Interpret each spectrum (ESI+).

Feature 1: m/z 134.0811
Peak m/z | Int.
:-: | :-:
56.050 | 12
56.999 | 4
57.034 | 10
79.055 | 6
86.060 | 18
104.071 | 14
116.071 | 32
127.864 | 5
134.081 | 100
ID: Unknown. Observed at 1337 s.

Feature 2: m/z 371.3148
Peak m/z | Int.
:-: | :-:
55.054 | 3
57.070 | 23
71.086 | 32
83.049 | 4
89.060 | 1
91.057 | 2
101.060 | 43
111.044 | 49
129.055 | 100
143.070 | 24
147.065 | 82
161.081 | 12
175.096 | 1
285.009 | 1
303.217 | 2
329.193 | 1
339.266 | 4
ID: Tentative: Di(2-ethylhexyl) adipate (C22H42O4, [M+H]+), CCCCC(CC)COC(=O)CCCCC(=O)OCC(CC)CCCC, or a close isomer. Belongs to Lipids and lipid-like molecules > Fatty Acyls. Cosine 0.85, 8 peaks. Observed at 1337 s.
Assigned peaks: 147.065 C6H11O4+ | 129.055 C6H9O3+ | 111.044 C6H7O2+ | 101.060 C5H9O2+ | 83.049 C5H7O+ | 71.086 C5H11+ | 57.070 C4H9+ | 55.054 C4H7+

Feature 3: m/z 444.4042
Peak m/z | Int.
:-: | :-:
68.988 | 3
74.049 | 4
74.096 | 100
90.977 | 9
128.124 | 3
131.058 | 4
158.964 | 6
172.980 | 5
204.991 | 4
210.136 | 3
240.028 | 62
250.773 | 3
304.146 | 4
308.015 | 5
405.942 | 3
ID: No confident match or formula. Observed at 1340 s.

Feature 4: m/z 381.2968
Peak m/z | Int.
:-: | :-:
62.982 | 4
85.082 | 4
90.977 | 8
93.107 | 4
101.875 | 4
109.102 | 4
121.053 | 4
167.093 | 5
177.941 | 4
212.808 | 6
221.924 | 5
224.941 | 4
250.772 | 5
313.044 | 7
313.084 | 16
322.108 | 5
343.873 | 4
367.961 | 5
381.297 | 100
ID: Unknown. Observed at 1355 s.

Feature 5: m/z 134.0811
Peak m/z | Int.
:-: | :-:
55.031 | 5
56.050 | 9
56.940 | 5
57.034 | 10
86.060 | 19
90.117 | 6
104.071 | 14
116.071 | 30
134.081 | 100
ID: No annotation. Observed at 1359 s.

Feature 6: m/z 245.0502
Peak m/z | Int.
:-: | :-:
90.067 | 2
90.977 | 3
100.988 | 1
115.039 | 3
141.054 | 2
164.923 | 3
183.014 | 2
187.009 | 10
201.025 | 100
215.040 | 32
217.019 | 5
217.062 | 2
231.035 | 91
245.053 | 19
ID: Unknown. Observed at 1364 s.

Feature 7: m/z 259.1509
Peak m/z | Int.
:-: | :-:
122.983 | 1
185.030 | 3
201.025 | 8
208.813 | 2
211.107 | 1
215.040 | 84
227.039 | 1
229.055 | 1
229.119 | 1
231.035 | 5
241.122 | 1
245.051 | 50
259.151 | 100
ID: No confident match or formula. Observed at 1365 s.

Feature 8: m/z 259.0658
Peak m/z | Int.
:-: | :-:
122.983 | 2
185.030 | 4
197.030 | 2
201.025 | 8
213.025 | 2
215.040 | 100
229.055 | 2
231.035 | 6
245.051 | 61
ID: No confident match or formula. Observed at 1374 s.

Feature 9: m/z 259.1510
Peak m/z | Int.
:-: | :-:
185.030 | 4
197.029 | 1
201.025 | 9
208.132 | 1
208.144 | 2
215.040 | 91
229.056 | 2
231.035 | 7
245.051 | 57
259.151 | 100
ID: Unknown. Observed at 1377 s.

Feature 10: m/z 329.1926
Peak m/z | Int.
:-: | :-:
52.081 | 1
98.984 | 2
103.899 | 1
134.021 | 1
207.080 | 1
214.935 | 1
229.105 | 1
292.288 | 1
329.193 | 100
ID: Unassigned. Observed at 1391 s.

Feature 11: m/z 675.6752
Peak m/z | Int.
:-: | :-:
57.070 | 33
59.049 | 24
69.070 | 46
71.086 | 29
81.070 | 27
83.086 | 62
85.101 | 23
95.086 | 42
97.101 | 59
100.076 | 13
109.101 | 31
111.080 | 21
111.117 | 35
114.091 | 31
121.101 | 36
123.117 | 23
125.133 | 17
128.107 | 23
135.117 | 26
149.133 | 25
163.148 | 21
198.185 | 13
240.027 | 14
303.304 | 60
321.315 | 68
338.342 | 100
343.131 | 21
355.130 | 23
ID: Composition C44H87N2O2+; not identified further. Likely class: Fatty Acyls. Estimated probability 0.99. Observed at 1412 s.
Assigned peaks: 338.342 C22H44NO+ | 321.315 C22H41O+ | 303.304 C22H39+ | 198.185 C12H24NO+ | 163.148 C12H19+ | 149.133 C11H17+ | 135.117 C10H15+ | 128.107 C7H14NO+ | 125.133 C9H17+ | 123.117 C9H15+ | 121.101 C9H13+ | 114.091 C6H12NO+ | 111.117 C8H15+ | 111.080 C7H11O+ | 109.101 C8H13+ | 100.076 C5H10NO+ | 97.101 C7H13+ | 95.086 C7H11+ | 85.101 C6H13+ | 83.086 C6H11+ | 81.070 C6H9+ | 71.086 C5H11+ | 69.070 C5H9+ | 59.049 C3H7O+ | 57.070 C4H9+

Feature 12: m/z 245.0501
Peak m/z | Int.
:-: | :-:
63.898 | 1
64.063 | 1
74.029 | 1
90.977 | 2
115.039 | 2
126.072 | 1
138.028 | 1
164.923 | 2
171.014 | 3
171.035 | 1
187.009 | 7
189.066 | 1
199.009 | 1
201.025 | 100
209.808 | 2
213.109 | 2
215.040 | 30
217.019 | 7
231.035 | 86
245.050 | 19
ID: Unassigned. Observed at 1429 s.

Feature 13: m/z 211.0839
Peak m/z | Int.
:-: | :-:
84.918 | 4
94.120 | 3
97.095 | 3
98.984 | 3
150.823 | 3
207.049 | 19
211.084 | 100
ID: Unknown. Observed at 1434 s.

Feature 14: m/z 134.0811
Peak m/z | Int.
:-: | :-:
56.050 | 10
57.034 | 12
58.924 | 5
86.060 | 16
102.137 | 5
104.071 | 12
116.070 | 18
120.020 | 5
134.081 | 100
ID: No annotation. Observed at 1437 s.

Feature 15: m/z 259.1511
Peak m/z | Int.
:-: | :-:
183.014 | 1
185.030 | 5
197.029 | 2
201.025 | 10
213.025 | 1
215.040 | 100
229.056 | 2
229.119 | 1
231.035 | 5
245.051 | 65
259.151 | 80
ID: No annotation. Observed at 1444 s.

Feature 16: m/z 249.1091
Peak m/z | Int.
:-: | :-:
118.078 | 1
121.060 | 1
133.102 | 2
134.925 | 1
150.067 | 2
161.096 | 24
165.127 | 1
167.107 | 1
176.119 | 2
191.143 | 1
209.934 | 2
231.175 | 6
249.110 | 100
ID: Not annotated. Observed at 1448 s.

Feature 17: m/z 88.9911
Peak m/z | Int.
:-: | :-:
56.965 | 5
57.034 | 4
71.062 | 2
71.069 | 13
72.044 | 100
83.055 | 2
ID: No annotation. Observed at 1472 s.

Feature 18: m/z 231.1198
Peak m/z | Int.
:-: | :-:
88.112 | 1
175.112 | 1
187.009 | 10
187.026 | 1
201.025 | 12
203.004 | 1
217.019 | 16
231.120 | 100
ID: No annotation. Observed at 1476 s.

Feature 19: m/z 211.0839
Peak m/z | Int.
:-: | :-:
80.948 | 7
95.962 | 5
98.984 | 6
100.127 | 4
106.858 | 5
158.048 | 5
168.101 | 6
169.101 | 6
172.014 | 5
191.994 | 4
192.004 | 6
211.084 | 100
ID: Unassigned. Observed at 1483 s.

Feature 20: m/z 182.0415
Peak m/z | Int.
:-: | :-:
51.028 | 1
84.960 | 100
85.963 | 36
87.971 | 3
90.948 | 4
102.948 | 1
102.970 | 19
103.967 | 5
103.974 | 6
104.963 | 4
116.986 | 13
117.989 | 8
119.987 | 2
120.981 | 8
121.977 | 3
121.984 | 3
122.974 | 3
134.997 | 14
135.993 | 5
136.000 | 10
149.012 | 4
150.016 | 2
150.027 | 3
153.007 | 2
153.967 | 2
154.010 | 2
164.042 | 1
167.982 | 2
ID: Unassigned. Observed at 1485 s.

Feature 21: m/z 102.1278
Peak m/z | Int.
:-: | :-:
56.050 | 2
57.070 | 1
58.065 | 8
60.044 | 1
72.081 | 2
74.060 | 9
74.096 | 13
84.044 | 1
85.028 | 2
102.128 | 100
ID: Ion C6H16N+, likely [M+H]+ of C6H15N; structure open. Likely class: Organonitrogen compounds. Estimated probability 0.97. Observed at 1514 s.
Assigned peaks: 102.128 C6H16N+ precursor | 74.096 C4H12N+ (loss of C2H4) | 72.081 C4H10N+ (loss of C2H6) | 58.065 C3H8N+ (loss of C3H8) | 57.070 C4H9+ (loss of C2H7N)
Ranked candidates for C6H15N [M+H]+: 0.44 Triethylamine, CCN(CC)CC | 0.56 none of these

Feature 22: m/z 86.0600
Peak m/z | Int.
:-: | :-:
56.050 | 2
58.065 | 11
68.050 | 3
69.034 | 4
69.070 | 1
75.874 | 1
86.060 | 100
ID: Composition C4H8NO+; not identified further. Estimated probability 1.00. Observed at 1521 s.
Assigned peaks: 86.060 C4H8NO+ precursor | 69.034 C4H5O+ (loss of NH3) | 68.050 C4H6N+ (loss of H2O) | 58.065 C3H8N+ (loss of CO) | 56.050 C3H6N+ (loss of CH2O)

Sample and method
Instrument: Q Exactive HF
Sample: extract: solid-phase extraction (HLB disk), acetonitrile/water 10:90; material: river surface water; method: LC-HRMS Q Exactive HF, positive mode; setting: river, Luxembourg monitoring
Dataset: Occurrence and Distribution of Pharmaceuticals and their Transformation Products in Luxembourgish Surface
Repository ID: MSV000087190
